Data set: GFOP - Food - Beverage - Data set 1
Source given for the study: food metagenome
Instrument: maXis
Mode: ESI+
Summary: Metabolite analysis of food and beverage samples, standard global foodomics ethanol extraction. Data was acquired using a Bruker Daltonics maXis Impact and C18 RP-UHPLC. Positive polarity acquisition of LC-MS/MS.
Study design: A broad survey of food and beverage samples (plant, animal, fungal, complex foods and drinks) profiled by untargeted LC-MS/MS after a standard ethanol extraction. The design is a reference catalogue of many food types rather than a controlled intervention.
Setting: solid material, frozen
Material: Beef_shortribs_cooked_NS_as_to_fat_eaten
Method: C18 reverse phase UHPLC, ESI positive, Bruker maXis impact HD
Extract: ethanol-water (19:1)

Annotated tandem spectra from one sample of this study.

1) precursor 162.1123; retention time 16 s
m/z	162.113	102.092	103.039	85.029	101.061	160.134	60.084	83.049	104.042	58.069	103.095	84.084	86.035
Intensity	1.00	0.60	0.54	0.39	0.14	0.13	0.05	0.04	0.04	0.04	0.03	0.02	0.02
annotation	precursor	C5H12NO+ (loss of C2H4O2)	C4H7O3+ (loss of C3H9N)	C4H5O2+ acylcarnitine marker	-	-	-	-	-	-	-	-	-
ID: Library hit: Carnitine; C7H15NO3; [M+H]+; C[N+](C)(C)CC(O)CC(=O)[O-].

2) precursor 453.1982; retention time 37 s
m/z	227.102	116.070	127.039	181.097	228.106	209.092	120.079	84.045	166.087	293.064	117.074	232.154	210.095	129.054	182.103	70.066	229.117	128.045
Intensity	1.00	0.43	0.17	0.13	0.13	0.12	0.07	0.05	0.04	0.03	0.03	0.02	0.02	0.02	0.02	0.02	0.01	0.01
annotation	C10H15N2O4+	C5H10NO2+	C6H7O3+	C9H13N2O2+	-	C10H13N2O3+	C8H10N+	C4H6NO+	-	-	-	-	-	-	-	-	-	-
ID: Composition C20H29N4O8+; not identified further.

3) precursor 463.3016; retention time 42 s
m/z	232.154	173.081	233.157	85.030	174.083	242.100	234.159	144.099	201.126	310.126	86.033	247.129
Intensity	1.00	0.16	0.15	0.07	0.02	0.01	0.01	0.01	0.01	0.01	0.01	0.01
annotation	C11H22NO4+	C8H13O4+	-	-	-	-	-	-	-	-	-	-
ID: Composition C22H43N2O8+; not identified further.

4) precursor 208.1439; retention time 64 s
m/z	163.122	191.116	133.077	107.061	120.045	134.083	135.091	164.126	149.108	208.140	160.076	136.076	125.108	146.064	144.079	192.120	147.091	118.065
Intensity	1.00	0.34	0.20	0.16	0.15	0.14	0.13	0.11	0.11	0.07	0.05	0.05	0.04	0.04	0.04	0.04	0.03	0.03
annotation	C10H15N2+ (loss of CH3NO)	C11H15N2O+ (loss of NH3)	C8H9N2+ (loss of C3H9NO)	C6H7N2+	C7H6NO+ (loss of C4H12N2)	-	C8H11N2+ (loss of C3H7NO)	-	C9H13N2+ (loss of C2H5NO)	-	-	C8H10NO+ (loss of C3H8N2)	C7H13N2+ (loss of C4H5NO)	-	-	-	-	-
ID: Best ion formula, uncertain: C11H18N3O+.

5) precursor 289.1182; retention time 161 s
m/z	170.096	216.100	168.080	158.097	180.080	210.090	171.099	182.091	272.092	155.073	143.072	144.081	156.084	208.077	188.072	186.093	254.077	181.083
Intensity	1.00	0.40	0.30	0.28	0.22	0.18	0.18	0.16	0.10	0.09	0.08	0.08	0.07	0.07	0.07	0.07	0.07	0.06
annotation	C12H12N+	C13H14NO2+ (loss of C2H3NO2)	C12H10N+	C11H12N+	C13H10N+	C14H12NO+ (loss of CH5NO3)	-	-	C15H14NO4+ (loss of NH3)	-	-	C10H10N+	-	-	-	-	-	-
ID: Likely formula C15H16N2O4 ([M+H]+, ion C15H17N2O4+).
Chance of each structure for C15H16N2O4 [M+H]+: 0.49 O=C(O)CCC1NC(C(=O)O)Cc2c1[nH]c1ccccc21; 0.09 O=C(O)CCC1(C(=O)O)NCCc2c1[nH]c1ccccc21; 0.42 not listed

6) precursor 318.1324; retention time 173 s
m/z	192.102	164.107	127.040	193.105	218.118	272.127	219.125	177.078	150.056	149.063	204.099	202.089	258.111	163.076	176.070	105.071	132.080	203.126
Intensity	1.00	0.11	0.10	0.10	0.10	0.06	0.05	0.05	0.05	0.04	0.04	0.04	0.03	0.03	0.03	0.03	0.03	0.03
annotation	C11H14NO2+	C10H14NO+	C6H7O3+	-	C13H16NO2+	C16H18NO3+ (loss of CH2O2)	-	-	C8H8NO2+	-	C12H14NO2+	-	-	-	-	-	-	-
ID: Likely formula C17H19NO5 ([M+H]+, ion C17H20NO5+).

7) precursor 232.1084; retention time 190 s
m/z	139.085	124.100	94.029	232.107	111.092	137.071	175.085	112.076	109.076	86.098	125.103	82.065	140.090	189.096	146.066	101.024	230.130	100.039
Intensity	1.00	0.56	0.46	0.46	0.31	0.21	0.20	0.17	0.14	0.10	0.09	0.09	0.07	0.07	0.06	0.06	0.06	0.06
annotation	C7H11N2O+ (loss of C5H3NO)	-	C5H4NO+	precursor	C6H11N2+	C7H9N2O+ (loss of C5H5NO)	C10H11N2O+ (loss of C2H3NO)	C6H10NO+	C6H9N2+	-	-	C5H8N+	-	-	-	-	-	C4H6NO2+
ID: Composition C12H14N3O2+; not identified further.

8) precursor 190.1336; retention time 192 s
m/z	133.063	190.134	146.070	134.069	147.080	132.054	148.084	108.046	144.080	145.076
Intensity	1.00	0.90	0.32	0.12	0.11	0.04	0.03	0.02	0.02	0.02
annotation	-	precursor	C8H8N3+ (loss of C3H8)	-	-	C7H6N3+ (loss of C4H10)	-	-	-	-
ID: Likely formula C11H15N3 ([M+H]+, ion C11H16N3+).

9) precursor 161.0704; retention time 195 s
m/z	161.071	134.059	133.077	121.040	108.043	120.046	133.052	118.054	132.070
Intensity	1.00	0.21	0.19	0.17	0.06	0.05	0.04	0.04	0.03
annotation	precursor	C8H8NO+ (loss of HCN)	C8H9N2+ (loss of CO)	C6H5N2O+ (loss of C3H4)	C6H6NO+ (loss of C3H3N)	C7H6NO+ (loss of C2H3N)	-	-	-
ID: Likely formula C9H8N2O ([M+H]+, ion C9H9N2O+).
Chance of each structure for C9H8N2O [M+H]+: 0.11 3-methylquinoxalin-6-ol, Cc1cnc2ccc(O)cc2n1; 0.08 2-methylquinoxalin-6-ol, Cc1cnc2cc(O)ccc2n1; 0.06 4-(Imidazol-1-yl)phenol, Oc1ccc(-n2ccnc2)cc1; 0.75 not listed

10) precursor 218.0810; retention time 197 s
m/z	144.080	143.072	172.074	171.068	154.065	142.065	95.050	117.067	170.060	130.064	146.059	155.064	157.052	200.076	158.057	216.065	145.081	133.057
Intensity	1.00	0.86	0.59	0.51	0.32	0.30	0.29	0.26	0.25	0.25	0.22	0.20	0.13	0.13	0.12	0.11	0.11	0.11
annotation	C10H10N+ (loss of C2H2O3)	-	C11H10NO+ (loss of CH2O2)	-	C11H8N+ (loss of CH2O2 + H2O)	C10H8N+ (loss of C2H4O3)	C6H7O+	-	C11H8NO+ (loss of CH4O2)	C9H8N+ (loss of C3H4O3)	C9H8NO+ (loss of C3H4O2)	-	-	-	-	-	-	-
ID: Likely formula C12H11NO3 ([M+H]+, ion C12H12NO3+).

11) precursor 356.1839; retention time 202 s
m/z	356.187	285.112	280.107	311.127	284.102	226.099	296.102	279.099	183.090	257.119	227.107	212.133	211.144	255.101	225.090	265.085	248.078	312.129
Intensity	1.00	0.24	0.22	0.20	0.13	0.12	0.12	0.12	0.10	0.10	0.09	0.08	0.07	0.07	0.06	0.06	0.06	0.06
annotation	precursor	C17H17O4+ (loss of C4H9N)	-	C19H19O4+ (loss of C2H7N)	-	-	-	C18H15O3+ (loss of C3H11NO)	-	-	C15H15O2+	-	-	C16H15O3+	C15H13O2+	-	-	-
ID: Composition C21H26NO4+; not identified further.

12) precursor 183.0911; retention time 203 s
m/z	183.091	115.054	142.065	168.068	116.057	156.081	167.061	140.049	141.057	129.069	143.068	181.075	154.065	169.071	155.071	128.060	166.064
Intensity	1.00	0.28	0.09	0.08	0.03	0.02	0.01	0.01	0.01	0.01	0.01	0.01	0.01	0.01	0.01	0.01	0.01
annotation	precursor	C9H7+ (loss of C3H4N2)	C10H8N+ (loss of C2H3N)	-	-	C11H10N+ (loss of HCN)	C11H7N2+ (loss of CH4)	C10H6N+ (loss of C2H5N)	-	C10H9+ (loss of C2H2N2)	-	-	C11H8N+ (loss of CH3N)	-	-	-	C12H8N+ (loss of NH3)
ID: Putatively Harman (C12H10N2, [M+H]+): Cc1nccc2c1[nH]c1ccccc12

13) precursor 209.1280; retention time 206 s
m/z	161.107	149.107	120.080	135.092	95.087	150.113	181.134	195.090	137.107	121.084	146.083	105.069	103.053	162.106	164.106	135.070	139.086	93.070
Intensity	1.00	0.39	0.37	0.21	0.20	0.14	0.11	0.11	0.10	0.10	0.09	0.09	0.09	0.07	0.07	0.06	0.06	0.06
annotation	C10H13N2+ (loss of CH4O2)	C9H13N2+ (loss of C2H4O2)	C8H10N+ (loss of C3H7NO2)	C8H11N2+ (loss of C3H6O2)	C7H11+	-	C10H17N2O+ (loss of CO)	-	C8H13N2+ (loss of C3H4O2)	-	-	C8H9+	C8H7+	-	C10H14NO+ (loss of CH3NO)	-	C7H11N2O+ (loss of C4H6O)	C7H9+
ID: Composition C11H17N2O2+; not identified further.

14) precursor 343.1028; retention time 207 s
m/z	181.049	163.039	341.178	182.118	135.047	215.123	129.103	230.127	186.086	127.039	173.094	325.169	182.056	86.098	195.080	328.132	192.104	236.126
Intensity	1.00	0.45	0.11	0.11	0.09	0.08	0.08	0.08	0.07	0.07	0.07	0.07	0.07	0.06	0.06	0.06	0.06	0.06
annotation	C9H9O4+	C9H7O3+	-	-	-	-	-	-	-	C6H7O3+	C12H13O+	-	-	-	C14H11O+	-	-	-
ID: Likely formula C15H18O9 ([M+H]+, ion C15H19O9+).
Chance of each structure for C15H18O9 [M+H]+: 0.23 Caffeic acid hexoside, O=C(C=Cc1ccc(O)c(O)c1)OC1OC(CO)C(O)C(O)C1O; 0.05 Caffeic acid 3-glucoside, O=C(O)C=Cc1ccc(O)c(OC2OC(CO)C(O)C(O)C2O)c1; 0.72 not listed

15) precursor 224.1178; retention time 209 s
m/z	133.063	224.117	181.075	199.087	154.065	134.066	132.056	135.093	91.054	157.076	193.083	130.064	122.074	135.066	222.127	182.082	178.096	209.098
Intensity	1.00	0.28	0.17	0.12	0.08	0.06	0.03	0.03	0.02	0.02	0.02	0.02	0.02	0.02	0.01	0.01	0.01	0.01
annotation	-	precursor	C12H9N2+ (loss of C2H5N)	-	C11H8N+ (loss of C3H6N2)	-	-	-	-	-	-	-	-	-	-	-	-	-
ID: Composition C14H14N3+; not identified further.

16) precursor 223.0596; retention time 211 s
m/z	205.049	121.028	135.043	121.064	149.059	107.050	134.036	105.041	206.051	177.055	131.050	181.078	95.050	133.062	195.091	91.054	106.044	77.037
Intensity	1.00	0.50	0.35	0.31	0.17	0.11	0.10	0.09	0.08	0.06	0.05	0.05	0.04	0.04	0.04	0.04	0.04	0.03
annotation	C11H9O4+ (loss of H2O)	C7H5O2+	C8H7O2+ (loss of C3H4O3)	C8H9O+	C9H9O2+ (loss of C2H2O3)	C7H7O+	-	-	-	C10H9O3+ (loss of CH2O2)	C9H7O+ (loss of C2H4O4)	-	C6H7O+	-	-	-	-	-
ID: Likely formula C11H10O5 ([M+H]+, ion C11H11O5+).

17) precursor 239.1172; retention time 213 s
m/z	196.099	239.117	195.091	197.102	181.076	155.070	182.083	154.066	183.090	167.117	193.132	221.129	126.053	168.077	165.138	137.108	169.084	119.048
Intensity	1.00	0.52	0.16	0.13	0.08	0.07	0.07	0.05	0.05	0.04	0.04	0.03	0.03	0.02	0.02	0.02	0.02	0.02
annotation	-	precursor	C13H11N2+ (loss of C2H4O)	-	C12H9N2+ (loss of C3H6O)	-	-	-	C12H11N2+ (loss of C3H4O)	-	-	-	-	-	-	-	-	-
ID: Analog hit: 2-Methoxyphenazine | COc1ccc2nc3ccccc3nc2c1 | [M+H]+ | delta +28.0313 | +C2H4. (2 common, 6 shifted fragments) That gives C15H14N2O ([M+H]+). Treat the relationship as a lead only.

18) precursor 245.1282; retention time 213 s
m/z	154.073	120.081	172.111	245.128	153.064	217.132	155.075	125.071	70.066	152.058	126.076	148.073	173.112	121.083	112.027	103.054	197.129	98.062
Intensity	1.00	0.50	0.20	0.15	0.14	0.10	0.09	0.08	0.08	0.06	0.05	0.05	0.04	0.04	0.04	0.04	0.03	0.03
annotation	-	C8H10N+	C12H14N+ (loss of C2H3NO2)	precursor	C7H9N2O2+ (loss of C7H8)	C13H17N2O+ (loss of CO)	-	C6H9N2O+	C4H8N+	-	-	-	-	-	-	C8H7+	-	-
ID: Composition C14H17N2O2+; not identified further.

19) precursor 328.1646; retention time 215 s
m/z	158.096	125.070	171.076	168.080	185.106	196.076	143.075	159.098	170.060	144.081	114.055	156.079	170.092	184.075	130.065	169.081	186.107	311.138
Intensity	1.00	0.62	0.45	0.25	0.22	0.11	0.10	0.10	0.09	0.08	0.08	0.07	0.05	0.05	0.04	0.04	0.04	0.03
annotation	C11H12N+	C6H9N2O+	C7H11N2O3+	C12H10N+	C12H13N2+	C13H10NO+	-	-	C11H8NO+	C10H10N+	C5H8NO2+	C11H10N+	C7H12N3O2+	C12H10NO+	C9H8N+	-	-	-
ID: Likely formula C18H21N3O3 ([M+H]+, ion C18H22N3O3+).
Chance of each structure for C18H21N3O3 [M+H]+: 0.17 CC1NC(C(=O)N2CCCC2C(=O)O)Cc2c1[nH]c1ccccc21 (in silico); 0.83 not listed

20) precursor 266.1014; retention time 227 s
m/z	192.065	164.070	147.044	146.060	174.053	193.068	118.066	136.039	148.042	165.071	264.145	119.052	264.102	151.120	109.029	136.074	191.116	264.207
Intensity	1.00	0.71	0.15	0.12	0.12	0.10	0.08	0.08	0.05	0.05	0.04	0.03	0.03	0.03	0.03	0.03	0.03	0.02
annotation	C10H10NO3+ (loss of C3H6O2)	C9H10NO2+	C9H7O2+	C9H8NO+	C10H8NO2+ (loss of C3H8O3)	-	C8H8N+	C7H6NO2+	-	-	-	-	-	-	-	-	-	-
ID: Composition C13H16NO5+; not identified further.

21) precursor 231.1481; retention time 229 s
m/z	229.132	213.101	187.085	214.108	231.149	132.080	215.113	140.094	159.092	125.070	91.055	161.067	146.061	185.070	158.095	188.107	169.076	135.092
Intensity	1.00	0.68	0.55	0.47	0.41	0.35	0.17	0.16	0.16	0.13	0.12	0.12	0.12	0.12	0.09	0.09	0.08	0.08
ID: No annotation.

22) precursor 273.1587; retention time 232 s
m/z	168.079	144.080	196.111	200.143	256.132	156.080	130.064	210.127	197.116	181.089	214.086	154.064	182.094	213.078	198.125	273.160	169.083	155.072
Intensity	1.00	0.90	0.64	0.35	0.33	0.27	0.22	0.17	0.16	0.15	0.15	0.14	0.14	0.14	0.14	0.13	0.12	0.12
annotation	C12H10N+	C10H10N+	C14H14N+ (loss of C2H7NO2)	C14H18N+ (loss of C2H3NO2)	C16H18NO2+ (loss of NH3)	C11H10N+	C9H8N+	C15H16N+ (loss of CH5NO2)	-	-	C13H12NO2+ (loss of C3H9N)	C11H8N+	C13H12N+ (loss of C3H9NO2)	-	C14H16N+ (loss of C2H5NO2)	precursor	-	-
ID: Likely formula C16H20N2O2 ([M+H]+, ion C16H21N2O2+).
Chance of each structure for C16H20N2O2 [M+H]+: 0.25 CC(C)CC1NC(C(=O)O)Cc2c1[nH]c1ccccc21; 0.06 CCCCC1NC(C(=O)O)Cc2c1[nH]c1ccccc21; 0.04 CC(C)=CCc1[nH]c2ccccc2c1CC(N)C(=O)O; 0.65 not listed

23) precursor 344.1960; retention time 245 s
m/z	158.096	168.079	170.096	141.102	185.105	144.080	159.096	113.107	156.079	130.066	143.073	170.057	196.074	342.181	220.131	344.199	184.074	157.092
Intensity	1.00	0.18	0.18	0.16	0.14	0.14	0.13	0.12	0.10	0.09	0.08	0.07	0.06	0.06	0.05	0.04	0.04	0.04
annotation	C11H12N+	C12H10N+	C12H12N+	C7H13N2O+	C12H13N2+	C10H10N+	-	C6H13N2+	C11H10N+	C9H8N+	-	C11H8NO+	C13H10NO+	-	C13H18NO2+	precursor	C12H10NO+	-
ID: Likely formula C19H25N3O3 ([M+H]+, ion C19H26N3O3+).

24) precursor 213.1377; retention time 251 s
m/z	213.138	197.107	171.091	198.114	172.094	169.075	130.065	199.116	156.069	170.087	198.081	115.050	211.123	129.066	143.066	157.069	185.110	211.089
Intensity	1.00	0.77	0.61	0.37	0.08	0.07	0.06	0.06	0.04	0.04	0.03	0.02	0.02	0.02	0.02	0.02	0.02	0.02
annotation	precursor	C13H13N2+ (loss of CH4)	C11H11N2+ (loss of C3H6)	-	-	C11H9N2+ (loss of C3H8)	C9H8N+ (loss of C5H9N)	-	-	-	-	-	-	-	-	-	-	-
ID: Likely formula C14H16N2 ([M+H]+, ion C14H17N2+).

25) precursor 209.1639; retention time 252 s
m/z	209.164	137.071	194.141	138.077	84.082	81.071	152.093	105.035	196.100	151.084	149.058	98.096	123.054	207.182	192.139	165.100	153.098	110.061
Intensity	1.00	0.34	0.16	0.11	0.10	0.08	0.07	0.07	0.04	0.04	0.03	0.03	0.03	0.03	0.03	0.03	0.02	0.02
annotation	precursor	C7H9N2O+ (loss of C5H12)	-	-	C5H10N+	C6H9+	-	-	-	C8H11N2O+ (loss of C4H10)	-	C6H12N+	C6H7N2O+ (loss of C6H14)	-	C12H18NO+ (loss of NH3)	C9H13N2O+ (loss of C3H8)	-	C6H8NO+ (loss of C6H13N)
ID: Likely formula C12H20N2O ([M+H]+, ion C12H21N2O+).

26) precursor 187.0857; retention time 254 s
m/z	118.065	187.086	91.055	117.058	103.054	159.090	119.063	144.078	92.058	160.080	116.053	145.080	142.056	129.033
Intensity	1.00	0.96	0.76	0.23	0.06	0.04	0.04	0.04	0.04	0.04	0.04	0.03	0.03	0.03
annotation	C8H8N+ (loss of C3H3NO)	precursor	C7H7+ (loss of C4H4N2O)	-	C8H7+ (loss of C3H4N2O)	C10H11N2+ (loss of CO)	-	-	-	-	-	-	-	-
ID: Likely formula C11H10N2O ([M+H]+, ion C11H11N2O+).
Chance of each structure for C11H10N2O [M+H]+: 0.28 4-benzylidene-2-methyl-1H-imidazol-5-one, CC1=NC(=Cc2ccccc2)C(=O)N1; 0.72 not listed

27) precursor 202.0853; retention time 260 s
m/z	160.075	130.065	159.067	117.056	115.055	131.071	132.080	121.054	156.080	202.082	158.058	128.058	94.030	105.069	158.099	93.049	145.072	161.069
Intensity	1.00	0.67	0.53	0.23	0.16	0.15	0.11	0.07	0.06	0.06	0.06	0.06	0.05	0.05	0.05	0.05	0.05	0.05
annotation	C10H10NO+ (loss of C2H2O)	C9H8N+ (loss of C3H4O2)	-	-	C9H7+ (loss of C3H5NO2)	-	C9H10N+ (loss of C3H2O2)	-	C11H10N+ (loss of CH2O2)	-	C10H8NO+ (loss of C2H4O)	-	C5H4NO+	C8H9+ (loss of C4H3NO2)	-	-	-	-
ID: Composition C12H12NO2+; not identified further.

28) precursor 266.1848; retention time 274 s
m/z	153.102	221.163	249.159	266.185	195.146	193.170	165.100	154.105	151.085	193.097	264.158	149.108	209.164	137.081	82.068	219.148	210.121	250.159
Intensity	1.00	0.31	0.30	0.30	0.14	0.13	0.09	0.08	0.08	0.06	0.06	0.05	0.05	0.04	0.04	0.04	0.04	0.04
annotation	C8H13N2O+	C13H21N2O+ (loss of CH3NO)	C14H21N2O2+ (loss of NH3)	precursor	C11H19N2O+ (loss of C3H5NO)	C12H21N2+ (loss of C2H3NO2)	C9H13N2O+	-	C8H11N2O+	C10H13N2O2+ (loss of C4H11N)	-	C9H13N2+	C12H21N2O+ (loss of C2H3NO)	-	-	-	-	-
ID: Level 4: C14H23N3O2 | [M+H]+.

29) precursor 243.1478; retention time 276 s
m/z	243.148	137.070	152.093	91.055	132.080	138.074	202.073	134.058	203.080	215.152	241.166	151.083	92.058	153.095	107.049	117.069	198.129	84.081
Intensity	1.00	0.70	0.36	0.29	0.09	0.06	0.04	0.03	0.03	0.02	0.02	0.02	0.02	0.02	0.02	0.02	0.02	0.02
annotation	precursor	C7H9N2O+	-	C7H7+	C9H10N+	-	-	C8H8NO+	-	-	-	-	-	-	-	-	-	-
ID: Likely formula C15H18N2O ([M+H]+, ion C15H19N2O+).
